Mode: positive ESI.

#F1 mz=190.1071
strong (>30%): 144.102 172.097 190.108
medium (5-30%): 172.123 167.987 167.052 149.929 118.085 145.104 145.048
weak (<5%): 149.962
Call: Ion formula C8H16NO4+; adduct and structure open. Class: Carboxylic acids and derivatives. (p = 0.98). Eluted at 123 s.
Annotated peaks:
m/z 190.108 precursor
m/z 172.097 C8H14NO3+ loss of H2O
m/z 145.048 C6H9O4+ loss of C2H7N
m/z 144.102 C7H14NO2+ loss of CH2O2
m/z 118.085 C5H12NO2+ loss of C3H4O2

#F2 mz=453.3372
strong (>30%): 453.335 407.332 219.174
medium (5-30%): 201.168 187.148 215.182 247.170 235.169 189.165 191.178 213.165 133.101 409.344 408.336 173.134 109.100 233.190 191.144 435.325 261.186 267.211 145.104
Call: Ion formula C30H45O3+; adduct and structure open. (p = 1.00). Eluted at 300 s.
Annotated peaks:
m/z 453.335 precursor
m/z 435.325 C30H43O2+ loss of H2O
m/z 409.344 C29H45O+ loss of CO2
m/z 407.332 C29H43O+ loss of CH2O2
m/z 267.211 C20H27+
m/z 261.186 C17H25O2+
m/z 247.170 C16H23O2+
m/z 235.169 C15H23O2+
m/z 233.190 C16H25O+
m/z 219.174 C15H23O+
m/z 215.182 C16H23+
m/z 213.165 C16H21+
m/z 191.178 C14H23+
m/z 191.144 C13H19O+
m/z 189.165 C14H21+
m/z 187.148 C14H19+
m/z 173.134 C13H17+
m/z 133.101 C10H13+
m/z 109.100 C8H13+

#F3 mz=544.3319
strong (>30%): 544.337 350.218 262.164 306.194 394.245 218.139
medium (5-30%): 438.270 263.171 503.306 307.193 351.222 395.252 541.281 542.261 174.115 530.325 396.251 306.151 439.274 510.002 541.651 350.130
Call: Ion formula C24H50NO12+; adduct and structure open. Another ion of the same compound would help confirm this. (p = 0.92). Eluted at 167 s.
Annotated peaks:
m/z 544.337 precursor
m/z 503.306 C22H47O12+ loss of C2H3N
m/z 438.270 C20H40NO9+
m/z 394.245 C18H36NO8+
m/z 350.218 C16H32NO7+
m/z 350.130 C10H24NO12+
m/z 306.194 C14H28NO6+
m/z 262.164 C12H24NO5+
m/z 218.139 C10H20NO4+

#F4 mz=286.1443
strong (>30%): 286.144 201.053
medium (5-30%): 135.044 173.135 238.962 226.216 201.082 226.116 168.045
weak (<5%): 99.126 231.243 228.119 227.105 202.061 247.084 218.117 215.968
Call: Ion formula C17H20NO3+; adduct and structure open. Class: Benzodioxoles. (p = 0.94). Eluted at 298 s.
Annotated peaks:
m/z 286.144 precursor
m/z 227.105 C15H15O2+ loss of C2H5NO
m/z 201.053 C12H9O3+ loss of C5H11N
m/z 168.045 C11H6NO+
m/z 135.044 C8H7O2+

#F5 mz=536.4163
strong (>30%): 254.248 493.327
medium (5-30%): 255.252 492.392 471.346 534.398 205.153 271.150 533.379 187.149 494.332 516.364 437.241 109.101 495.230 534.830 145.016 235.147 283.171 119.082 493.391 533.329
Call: No annotation. Eluted at 365 s.

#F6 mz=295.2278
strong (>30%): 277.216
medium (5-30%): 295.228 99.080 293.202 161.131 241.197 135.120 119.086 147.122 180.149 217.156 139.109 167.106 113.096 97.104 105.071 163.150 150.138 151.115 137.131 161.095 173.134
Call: Ion formula C18H31O3+; adduct and structure open. (p = 0.95). Eluted at 368 s.
Annotated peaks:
m/z 295.228 precursor
m/z 277.216 C18H29O2+ loss of H2O
m/z 241.197 C18H25+ loss of 3 H2O
m/z 167.106 C10H15O2+
m/z 161.131 C12H17+
m/z 161.095 C11H13O+
m/z 137.131 C10H17+
m/z 119.086 C9H11+
m/z 113.096 C7H13O+
m/z 105.071 C8H9+
m/z 99.080 C6H11O+

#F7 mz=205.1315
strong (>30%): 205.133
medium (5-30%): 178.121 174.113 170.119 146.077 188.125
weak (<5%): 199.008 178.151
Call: Ion C10H18N2NaO+, likely [M+Na]+ of C10H18N2O; structure open. Another ion of the same compound would help confirm this. (p = 0.92). Eluted at 200 s.
Annotated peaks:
m/z 205.133 precursor
m/z 178.121 C9H17NNaO+ loss of HCN

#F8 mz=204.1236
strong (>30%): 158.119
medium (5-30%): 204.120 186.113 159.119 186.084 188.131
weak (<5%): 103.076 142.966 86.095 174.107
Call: Ion formula C9H18NO4+; adduct and structure open. (p = 0.92). Eluted at 158 s.
Annotated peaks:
m/z 186.113 C9H16NO3+ loss of H2O
m/z 158.119 C8H16NO2+ loss of CH2O2
m/z 103.076 C5H11O2+

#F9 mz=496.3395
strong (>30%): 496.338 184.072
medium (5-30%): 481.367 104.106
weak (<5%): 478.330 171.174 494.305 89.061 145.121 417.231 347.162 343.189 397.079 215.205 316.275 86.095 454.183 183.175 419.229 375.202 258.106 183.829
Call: Fragments are those of a lysophosphatidylcholine. Mass fits LPC 16:0, C24H50NO7P, as [M+H]+. Eluted at 352 s.
Annotated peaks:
m/z 496.338 precursor
m/z 478.330 C24H49NO6P+ loss of H2O
m/z 343.189 C14H32O7P+
m/z 184.072 C5H15NO4P+
m/z 183.175 C12H23O+
m/z 171.174 C11H23O+
m/z 145.121 C8H17O2+
m/z 104.106 C5H14NO+
m/z 86.095 C5H12N+

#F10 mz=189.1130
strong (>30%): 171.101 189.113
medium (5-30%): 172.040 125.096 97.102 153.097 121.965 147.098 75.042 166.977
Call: Ion C9H17O4+, likely [M+H]+ of C9H16O4; structure open. (p = 0.92). Eluted at 188 s.
Chance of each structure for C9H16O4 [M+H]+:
Azelaic acid, O=C(O)CCCCCCCC(=O)O, p=23%
other, p=77%
Annotated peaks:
m/z 189.113 precursor
m/z 171.101 C9H15O3+ loss of H2O
m/z 125.096 C8H13O+ loss of CH2O2 + H2O
m/z 97.102 C7H13+ loss of C2H4O4
m/z 75.042 C3H7O2+

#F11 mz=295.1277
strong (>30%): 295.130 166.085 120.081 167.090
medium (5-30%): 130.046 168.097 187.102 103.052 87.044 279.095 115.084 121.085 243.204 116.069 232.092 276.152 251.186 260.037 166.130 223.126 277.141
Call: Ion C14H19N2O5+, likely [M+H]+ of C14H18N2O5; structure open. Class: Carboxylic acids and derivatives. (p = 0.94). Eluted at 118 s.
Chance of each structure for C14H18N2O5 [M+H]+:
Glutamylphenylalanine, NC(CCC(=O)NC(Cc1ccccc1)C(=O)O)C(=O)O, p=30%
CC(=O)NC(CO)C(=O)NC(Cc1ccccc1)C(=O)O, p=6%
COC(=O)NCCC(=O)NC(Cc1ccccc1)C(=O)O, p=5%
other, p=59%
Annotated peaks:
m/z 295.130 precursor
m/z 279.095 C13H15N2O5+ loss of CH4
m/z 166.085 C9H12NO2+
m/z 120.081 C8H10N+
m/z 116.069 C5H10NO2+
m/z 103.052 C8H7+
m/z 87.044 C4H7O2+

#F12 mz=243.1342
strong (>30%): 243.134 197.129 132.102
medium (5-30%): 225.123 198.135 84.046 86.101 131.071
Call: Ion C11H19N2O4+, likely [M+H]+ of C11H18N2O4; structure open. (p = 0.82). Eluted at 144 s.
Chance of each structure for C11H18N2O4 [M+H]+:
Pyroglutamylleucine, CC(C)CC(NC(=O)C1CCC(=O)N1)C(=O)O, p=43%
PyroglutamylIsoleucine, CCC(C)C(NC(=O)C1CCC(=O)N1)C(=O)O, p=9%
other, p=48%
Annotated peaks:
m/z 243.134 precursor
m/z 225.123 C11H17N2O3+ loss of H2O
m/z 197.129 C10H17N2O2+ loss of CH2O2
m/z 132.102 C6H14NO2+
m/z 131.071 C6H11O3+

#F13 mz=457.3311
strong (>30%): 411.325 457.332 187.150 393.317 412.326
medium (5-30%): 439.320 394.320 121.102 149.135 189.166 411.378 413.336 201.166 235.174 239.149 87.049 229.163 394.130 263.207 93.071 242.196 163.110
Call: Ion formula C29H45O4+; adduct and structure open. (p = 0.97). Eluted at 329 s.
Annotated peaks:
m/z 457.332 precursor
m/z 439.320 C29H43O3+ loss of H2O
m/z 411.325 C28H43O2+ loss of CH2O2
m/z 393.317 C28H41O+ loss of CH2O2 + H2O
m/z 163.110 C11H15O+
m/z 121.102 C9H13+
m/z 93.071 C7H9+

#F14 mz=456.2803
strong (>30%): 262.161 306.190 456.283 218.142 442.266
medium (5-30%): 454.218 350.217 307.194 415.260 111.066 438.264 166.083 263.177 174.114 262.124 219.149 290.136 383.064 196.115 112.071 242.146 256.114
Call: Ion formula C20H42NO10+; adduct and structure open. Another ion of the same compound would help confirm this. (p = 0.90). Eluted at 156 s.
Annotated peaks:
m/z 456.283 precursor
m/z 442.266 C19H40NO10+ loss of CH2
m/z 350.217 C16H32NO7+
m/z 306.190 C14H28NO6+
m/z 262.161 C12H24NO5+

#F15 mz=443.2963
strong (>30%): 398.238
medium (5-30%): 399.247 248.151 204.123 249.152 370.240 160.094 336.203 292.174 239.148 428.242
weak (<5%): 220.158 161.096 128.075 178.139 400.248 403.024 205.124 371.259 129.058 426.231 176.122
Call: Not annotated. Eluted at 143 s.

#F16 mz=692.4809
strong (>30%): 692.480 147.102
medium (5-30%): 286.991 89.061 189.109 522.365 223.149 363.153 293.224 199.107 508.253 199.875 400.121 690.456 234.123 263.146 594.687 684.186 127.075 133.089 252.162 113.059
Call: Not annotated. Eluted at 244 s.

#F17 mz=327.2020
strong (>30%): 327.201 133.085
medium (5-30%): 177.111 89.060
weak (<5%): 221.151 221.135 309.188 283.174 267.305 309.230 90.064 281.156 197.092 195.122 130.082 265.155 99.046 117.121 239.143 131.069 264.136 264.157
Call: Best structure, with high confidence: heptaethylene glycol, OCCOCCOCCOCCOCCOCCOCCO (C14H30O8, [M+H]+). Class: Organooxygen compounds. (p = 0.90). Eluted at 140 s.
Chance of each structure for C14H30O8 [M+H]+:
heptaethylene glycol, OCCOCCOCCOCCOCCOCCOCCO, p=90%
other, p=10%
Annotated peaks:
m/z 327.201 precursor
m/z 309.188 C14H29O7+ loss of H2O
m/z 283.174 C12H27O7+ loss of C2H4O
m/z 281.156 C12H25O7+ loss of C2H6O
m/z 195.122 C8H19O5+ (piece *OCCOCCOCCOCCO)
m/z 177.111 C8H17O4+ (piece *CCOCCOCCOCCO)
m/z 133.085 C6H13O3+ (piece *CCOCCOCCO)
m/z 131.069 C6H11O3+
m/z 99.046 C5H7O2+
m/z 89.060 C4H9O2+ (piece *CCOCCO)

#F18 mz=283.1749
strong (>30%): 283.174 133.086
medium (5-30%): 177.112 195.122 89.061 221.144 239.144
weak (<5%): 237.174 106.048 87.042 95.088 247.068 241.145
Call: C12H26O7, [M+H]+: Hexaethylene glycol or an isomer (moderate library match). OCCOCCOCCOCCOCCOCCO. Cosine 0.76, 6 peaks. Eluted at 129 s.
Annotated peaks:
m/z 283.174 precursor
m/z 195.122 C8H19O5+ loss of C4H8O2
m/z 177.112 C8H17O4+
m/z 133.086 C6H13O3+
m/z 89.061 C4H9O2+
m/z 87.042 C4H7O2+

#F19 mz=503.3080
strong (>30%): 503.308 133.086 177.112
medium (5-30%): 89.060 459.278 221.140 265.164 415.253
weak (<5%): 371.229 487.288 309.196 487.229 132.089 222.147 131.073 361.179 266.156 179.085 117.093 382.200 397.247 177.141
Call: Ion formula C22H47O12+; adduct and structure open. Class: Organooxygen compounds. (p = 0.99). Eluted at 167 s.
Annotated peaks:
m/z 503.308 precursor
m/z 459.278 C20H43O11+ loss of C2H4O
m/z 415.253 C18H39O10+ loss of C4H8O2
m/z 397.247 C18H37O9+
m/z 371.229 C16H35O9+
m/z 265.164 C12H25O6+
m/z 221.140 C10H21O5+
m/z 179.085 C14H11+
m/z 177.112 C8H17O4+
m/z 133.086 C6H13O3+
m/z 89.060 C4H9O2+

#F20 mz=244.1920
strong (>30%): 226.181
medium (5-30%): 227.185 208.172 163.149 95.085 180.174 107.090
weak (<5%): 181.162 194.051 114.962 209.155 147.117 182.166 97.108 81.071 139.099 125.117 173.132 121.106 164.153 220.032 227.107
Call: Ion C13H26NO3+, likely [M+H]+ of C13H25NO3; structure open. (p = 0.95). Eluted at 243 s.
Annotated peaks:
m/z 226.181 C13H24NO2+ loss of H2O
m/z 209.155 C13H21O2+ loss of H2O + NH3
m/z 208.172 C13H22NO+ loss of 2 H2O
m/z 180.174 C12H22N+ loss of CH2O2 + H2O
m/z 163.149 C12H19+ loss of CH7NO3
m/z 147.117 C11H15+ loss of C2H11NO3
m/z 95.085 C7H11+

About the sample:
Species: Homo sapiens
Acquired on: maXis
Preparation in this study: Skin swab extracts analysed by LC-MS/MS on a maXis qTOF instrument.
Sample metadata: material: skin swab extract
Dataset: skin swabs
Tags: skin swabs, lesions
